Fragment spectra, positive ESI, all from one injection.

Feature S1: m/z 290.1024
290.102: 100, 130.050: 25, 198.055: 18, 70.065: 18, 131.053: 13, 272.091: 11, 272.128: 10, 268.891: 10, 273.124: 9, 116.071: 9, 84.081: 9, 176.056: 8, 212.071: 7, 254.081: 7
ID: The ion is C15H16NO5+. (p = 0.97). Observed at 1.7 min.
Assigned peaks: 70.065: C4H8N+; 84.081: C5H10N+; 116.071: C5H10NO2+; 130.050: C5H8NO3+; 176.056: C6H10NO5+; 198.055: C12H8NO2+ loss of C3H8O3; 212.071: C13H10NO2+ loss of C2H6O3; 254.081: C15H12NO3+ loss of 2 H2O; 272.091: C15H14NO4+ loss of H2O; 290.102: C15H16NO5+ precursor

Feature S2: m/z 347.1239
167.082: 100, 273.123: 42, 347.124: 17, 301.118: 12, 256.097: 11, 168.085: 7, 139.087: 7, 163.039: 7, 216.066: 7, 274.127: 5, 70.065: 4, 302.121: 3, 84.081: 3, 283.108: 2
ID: Likely formula C17H18N2O6 ([M+H]+, ion C17H19N2O6+). (p = 0.97). Observed at 1.2 min.
Assigned peaks: 139.087: C7H11N2O+; 163.039: C9H7O3+; 167.082: C8H11N2O2+; 216.066: C12H10NO3+; 256.097: C15H14NO3+ loss of C2H5NO3; 273.123: C15H17N2O3+ loss of C2H2O3; 301.118: C16H17N2O4+ loss of CH2O2; 347.124: C17H19N2O6+ precursor

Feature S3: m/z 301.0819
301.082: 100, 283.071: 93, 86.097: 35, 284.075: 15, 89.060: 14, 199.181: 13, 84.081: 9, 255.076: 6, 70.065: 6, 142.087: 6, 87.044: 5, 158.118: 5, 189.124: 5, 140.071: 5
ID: Likely formula C15H12N2O5 ([M+H]+, ion C15H13N2O5+). (p = 0.78). Observed at 1.2 min.
Possible structures for C15H12N2O5 [M+H]+ (probability): CN(C)c1ccc2nc3c(C(=O)O)cc(=O)c(O)c-3oc2c1: 0.44; not listed: 0.56
Assigned peaks: 87.044: C4H7O2+; 255.076: C14H11N2O3+ loss of CH2O2; 283.071: C15H11N2O4+ loss of H2O; 301.082: C15H13N2O5+ precursor

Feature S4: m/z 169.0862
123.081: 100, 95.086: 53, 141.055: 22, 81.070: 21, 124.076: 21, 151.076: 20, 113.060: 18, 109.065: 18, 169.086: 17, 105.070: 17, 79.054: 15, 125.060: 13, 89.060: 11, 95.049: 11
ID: The ion is C9H13O3+. (p = 1.00). Observed at 1.7 min.
Assigned peaks: 79.054: C6H7+ loss of C3H6O3; 81.070: C6H9+ loss of C3H4O3; 89.060: C4H9O2+ loss of C5H4O; 95.049: C6H7O+ loss of C3H6O2; 95.086: C7H11+ loss of C2H2O3; 105.070: C8H9+ loss of CH2O2 + H2O; 109.065: C7H9O+ loss of C2H4O2; 113.060: C6H9O2+ loss of C3H4O; 123.081: C8H11O+ loss of CH2O2; 125.060: C7H9O2+ loss of C2H4O; 141.055: C7H9O3+ loss of C2H4; 151.076: C9H11O2+ loss of H2O; 169.086: C9H13O3+ precursor

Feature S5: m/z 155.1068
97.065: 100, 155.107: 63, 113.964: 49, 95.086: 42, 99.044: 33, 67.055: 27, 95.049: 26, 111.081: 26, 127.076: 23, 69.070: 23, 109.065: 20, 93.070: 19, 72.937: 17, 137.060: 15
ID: Likely formula C9H14O2 ([M+H]+, ion C9H15O2+). (p = 0.97). Observed at 1.3 min.
Possible structures for C9H14O2 [M+H]+ (probability): 4-methyloct-3-ene-2,7-dione, CC(=O)C=C(C)CCC(C)=O: 0.06; 3-methyloct-3-ene-2,7-dione, CC(=O)CCC=C(C)C(C)=O: 0.06; not listed: 0.88
Assigned peaks: 67.055: C5H7+ loss of C4H8O2; 69.070: C5H9+ loss of C4H6O2; 93.070: C7H9+ loss of C2H6O2; 95.049: C6H7O+ loss of C3H8O; 95.086: C7H11+ loss of C2H4O2; 97.065: C6H9O+ loss of C3H6O; 99.044: C5H7O2+ loss of C4H8; 109.065: C7H9O+ loss of C2H6O; 111.081: C7H11O+ loss of C2H4O; 127.076: C7H11O2+ loss of C2H4; 155.107: C9H15O2+ precursor

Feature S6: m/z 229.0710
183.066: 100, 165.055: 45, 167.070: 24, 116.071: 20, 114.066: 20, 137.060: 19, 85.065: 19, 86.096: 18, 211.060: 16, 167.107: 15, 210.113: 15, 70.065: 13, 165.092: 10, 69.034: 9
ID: C10H13O6+ fits the precursor and fragments; [M+H]+ of C10H12O6. Structure not assigned. Observed at 1.7 min.
Assigned peaks: 69.034: C4H5O+; 85.065: C5H9O+; 137.060: C8H9O2+ loss of C2H4O4; 165.055: C9H9O3+ loss of CH2O2 + H2O; 167.070: C9H11O3+ loss of CH2O3; 183.066: C9H11O4+ loss of CH2O2; 211.060: C10H11O5+ loss of H2O

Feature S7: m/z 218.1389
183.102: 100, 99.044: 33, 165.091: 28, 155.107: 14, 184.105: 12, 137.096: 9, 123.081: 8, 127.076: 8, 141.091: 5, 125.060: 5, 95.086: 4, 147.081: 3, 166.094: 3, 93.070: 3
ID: Likely formula C10H16O4 ([M+NH4]+, ion C10H20NO4+). (p = 0.99). Observed at 1.8 min.
Possible structures for C10H16O4 [M+NH4]+ (probability): 6,9-dioxo-decanoic acid, CC(=O)CCC(=O)CCCCC(=O)O: 0.18; not listed: 0.82
Assigned peaks: 99.044: C5H7O2+; 123.081: C8H11O+ loss of C2H9NO3; 125.060: C7H9O2+ loss of C3H11NO2; 127.076: C7H11O2+ loss of C3H9NO2; 137.096: C9H13O+ loss of CH7NO3; 141.091: C8H13O2+ loss of C2H7NO2; 155.107: C9H15O2+ loss of CH5NO2; 165.091: C10H13O2+ loss of 2 H2O + NH3; 183.102: C10H15O3+ loss of H2O + NH3

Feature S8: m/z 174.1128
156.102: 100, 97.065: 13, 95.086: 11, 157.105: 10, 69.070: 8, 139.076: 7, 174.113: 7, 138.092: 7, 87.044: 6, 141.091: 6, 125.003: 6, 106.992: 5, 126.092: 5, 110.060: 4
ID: The ion is C8H16NO3+. (p = 0.94). Observed at 1.6 min.
Assigned peaks: 69.070: C5H9+; 87.044: C4H7O2+ loss of C4H9NO; 95.086: C7H11+ loss of CH5NO3; 97.065: C6H9O+ loss of C2H7NO2; 110.060: C6H8NO+ loss of C2H8O2; 126.092: C7H12NO+ loss of CH4O2; 138.092: C8H12NO+ loss of 2 H2O; 139.076: C8H11O2+ loss of H2O + NH3; 156.102: C8H14NO2+ loss of H2O; 174.113: C8H16NO3+ precursor

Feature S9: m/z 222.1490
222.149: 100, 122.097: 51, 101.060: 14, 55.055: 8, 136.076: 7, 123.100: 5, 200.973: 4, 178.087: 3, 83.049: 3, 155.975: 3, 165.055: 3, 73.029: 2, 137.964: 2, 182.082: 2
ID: The ion is C13H20NO2+. (p = 0.98). Observed at 1.4 min.
Assigned peaks: 55.055: C4H7+; 73.029: C3H5O2+; 83.049: C5H7O+; 101.060: C5H9O2+; 122.097: C8H12N+; 136.076: C8H10NO+ loss of C5H10O; 178.087: C10H12NO2+ loss of C3H8; 222.149: C13H20NO2+ precursor

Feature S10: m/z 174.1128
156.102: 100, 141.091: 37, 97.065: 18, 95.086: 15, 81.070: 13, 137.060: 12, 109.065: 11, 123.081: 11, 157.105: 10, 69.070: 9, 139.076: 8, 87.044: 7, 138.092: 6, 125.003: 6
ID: The ion is C8H16NO3+. (p = 0.94). Observed at 1.4 min.
Assigned peaks: 69.070: C5H9+; 81.070: C6H9+ loss of C2H7NO3; 87.044: C4H7O2+ loss of C4H9NO; 95.086: C7H11+ loss of CH5NO3; 97.065: C6H9O+ loss of C2H7NO2; 109.065: C7H9O+ loss of CH7NO2; 138.092: C8H12NO+ loss of 2 H2O; 139.076: C8H11O2+ loss of H2O + NH3; 156.102: C8H14NO2+ loss of H2O

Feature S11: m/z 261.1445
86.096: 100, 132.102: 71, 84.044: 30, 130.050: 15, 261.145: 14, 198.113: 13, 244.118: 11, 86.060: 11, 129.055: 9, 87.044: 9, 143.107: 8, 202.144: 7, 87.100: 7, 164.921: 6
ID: Tentative: gamma-Glutamylleucine (C11H20N2O5, [M+H]+), CC(C)CC(NC(=O)CCC(N)C(=O)O)C(=O)O, or a close isomer. Compound class: Organic acids and derivatives / Carboxylic acids and derivatives. Observed at 1.2 min.
Assigned peaks: 84.044: C4H6NO+; 86.060: C4H8NO+; 86.096: C5H12N+; 130.050: C5H8NO3+; 132.102: C6H14NO2+; 198.113: C10H16NO3+ loss of CH5NO2; 244.118: C11H18NO5+ loss of NH3; 261.145: C11H21N2O5+ precursor

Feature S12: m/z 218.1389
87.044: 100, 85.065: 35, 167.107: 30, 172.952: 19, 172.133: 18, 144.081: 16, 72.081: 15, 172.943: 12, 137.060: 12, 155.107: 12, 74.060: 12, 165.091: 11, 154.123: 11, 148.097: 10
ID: The ion is C10H20NO4+. (p = 1.00). Observed at 1.4 min.
Assigned peaks: 72.081: C4H10N+; 74.060: C3H8NO+; 85.065: C5H9O+; 87.044: C4H7O2+; 137.060: C8H9O2+ loss of C2H11NO2; 148.097: C6H14NO3+ loss of C4H6O; 154.123: C9H16NO+ loss of CH2O2 + H2O; 155.107: C9H15O2+ loss of CH5NO2; 165.091: C10H13O2+ loss of 2 H2O + NH3; 172.133: C9H18NO2+ loss of CH2O2

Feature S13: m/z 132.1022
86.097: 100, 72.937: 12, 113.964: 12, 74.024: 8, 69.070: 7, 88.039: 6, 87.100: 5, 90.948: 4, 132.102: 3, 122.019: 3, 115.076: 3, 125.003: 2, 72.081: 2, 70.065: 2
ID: The ion is C6H14NO2+. Likely class: Carboxylic acids and derivatives. May be an in-source fragment. (p = 1.00). Observed at 1.2 min.
Assigned peaks: 69.070: C5H9+ loss of CH5NO2; 74.024: C2H4NO2+ loss of C4H10; 86.097: C5H12N+ loss of CH2O2; 88.039: C3H6NO2+ loss of C3H8; 132.102: C6H14NO2+ precursor

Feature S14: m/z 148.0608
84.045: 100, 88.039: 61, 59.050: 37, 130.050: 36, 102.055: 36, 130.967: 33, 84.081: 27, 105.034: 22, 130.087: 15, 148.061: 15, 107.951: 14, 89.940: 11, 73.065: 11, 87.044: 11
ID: [M+H]+ of C5H9NO4: glutamic acid, NC(CCC(=O)O)C(=O)O. Likely class: Carboxylic acids and derivatives. (p = 0.91). Observed at 1.6 min.
Possible structures for C5H9NO4 [M+H]+ (probability): glutamic acid, NC(CCC(=O)O)C(=O)O: 0.91; not listed: 0.09
Assigned peaks: 59.050: C3H7O+ loss of C2H3NO3; 73.065: C4H9O+ loss of CHNO3; 84.045: C4H6NO+ loss of CH2O2 + H2O; 87.044: C4H7O2+ loss of CH3NO2; 88.039: C3H6NO2+ loss of C2H4O2; 102.055: C4H8NO2+ loss of CH2O2; 130.050: C5H8NO3+ loss of H2O; 148.061: C5H10NO4+ precursor

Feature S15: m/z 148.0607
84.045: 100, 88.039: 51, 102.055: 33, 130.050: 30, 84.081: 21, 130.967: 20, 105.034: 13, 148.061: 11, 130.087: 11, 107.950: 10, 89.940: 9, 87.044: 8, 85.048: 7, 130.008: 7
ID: [M+H]+ of C5H9NO4: glutamic acid, NC(CCC(=O)O)C(=O)O. Likely class: Carboxylic acids and derivatives. (p = 0.93). Observed at 1.4 min.
Possible structures for C5H9NO4 [M+H]+ (probability): glutamic acid, NC(CCC(=O)O)C(=O)O: 0.93; not listed: 0.07
Assigned peaks: 84.045: C4H6NO+ loss of CH2O2 + H2O; 87.044: C4H7O2+ loss of CH3NO2; 88.039: C3H6NO2+ loss of C2H4O2; 102.055: C4H8NO2+ loss of CH2O2; 130.050: C5H8NO3+ loss of H2O; 148.061: C5H10NO4+ precursor

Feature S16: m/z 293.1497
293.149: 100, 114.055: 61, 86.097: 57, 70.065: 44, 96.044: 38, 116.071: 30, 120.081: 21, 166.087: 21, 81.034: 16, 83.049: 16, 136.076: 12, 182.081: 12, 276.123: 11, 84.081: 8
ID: Best ion formula, uncertain: C15H21N2O4+. (p = 0.85). Observed at 1.5 min.
Assigned peaks: 70.065: C4H8N+; 81.034: C5H5O+; 83.049: C5H7O+; 84.081: C5H10N+; 86.097: C5H12N+; 96.044: C5H6NO+; 114.055: C5H8NO2+; 116.071: C5H10NO2+; 120.081: C8H10N+; 136.076: C8H10NO+; 166.087: C9H12NO2+; 182.081: C9H12NO3+; 276.123: C15H18NO4+ loss of NH3; 293.149: C15H21N2O4+ precursor

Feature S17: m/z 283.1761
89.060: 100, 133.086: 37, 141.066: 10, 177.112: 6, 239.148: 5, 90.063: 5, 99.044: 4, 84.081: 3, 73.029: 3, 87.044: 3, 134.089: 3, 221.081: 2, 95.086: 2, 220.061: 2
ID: Tentative: Hexaethylene glycol (C12H26O7, [M+H]+), OCCOCCOCCOCCOCCOCCO, or a close isomer. Compound class: Organooxygen compounds. Observed at 1.8 min.
Assigned peaks: 87.044: C4H7O2+; 89.060: C4H9O2+; 133.086: C6H13O3+; 177.112: C8H17O4+; 239.148: C10H23O6+ loss of C2H4O

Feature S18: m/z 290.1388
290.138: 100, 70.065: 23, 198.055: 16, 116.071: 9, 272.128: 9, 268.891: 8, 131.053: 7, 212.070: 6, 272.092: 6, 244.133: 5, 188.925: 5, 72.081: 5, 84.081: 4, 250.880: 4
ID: The ion is C16H20NO4+. (p = 0.93). Observed at 1.6 min.
Assigned peaks: 70.065: C4H8N+; 72.081: C4H10N+; 84.081: C5H10N+; 116.071: C5H10NO2+; 212.070: C13H10NO2+ loss of C3H10O2; 244.133: C15H18NO2+ loss of CH2O2; 272.128: C16H18NO3+ loss of H2O; 290.138: C16H20NO4+ precursor

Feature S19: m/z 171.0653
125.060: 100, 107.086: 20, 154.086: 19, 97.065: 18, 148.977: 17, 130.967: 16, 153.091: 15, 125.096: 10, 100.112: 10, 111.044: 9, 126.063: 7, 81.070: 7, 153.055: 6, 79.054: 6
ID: Likely formula C8H10O4 ([M+H]+, ion C8H11O4+). (p = 0.93). Observed at 1.2 min.
Assigned peaks: 79.054: C6H7+ loss of C2H4O4; 81.070: C6H9+ loss of C2H2O4; 97.065: C6H9O+ loss of C2H2O3; 111.044: C6H7O2+ loss of C2H4O2; 125.060: C7H9O2+ loss of CH2O2; 153.055: C8H9O3+ loss of H2O

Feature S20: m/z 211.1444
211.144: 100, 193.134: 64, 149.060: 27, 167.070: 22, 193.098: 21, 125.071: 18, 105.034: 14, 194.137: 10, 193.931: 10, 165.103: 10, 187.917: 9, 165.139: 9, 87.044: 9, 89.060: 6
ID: The ion is C11H19N2O2+. (p = 1.00). Observed at 1.8 min.
Assigned peaks: 87.044: C4H7O2+; 105.034: C7H5O+; 125.071: C6H9N2O+ loss of C5H10O; 165.103: C9H13N2O+ loss of C2H6O; 165.139: C10H17N2+ loss of CH2O2; 193.134: C11H17N2O+ loss of H2O; 211.144: C11H19N2O2+ precursor

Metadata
Sample origin: Homo sapiens
Mass spectrometer: Q Exactive
Study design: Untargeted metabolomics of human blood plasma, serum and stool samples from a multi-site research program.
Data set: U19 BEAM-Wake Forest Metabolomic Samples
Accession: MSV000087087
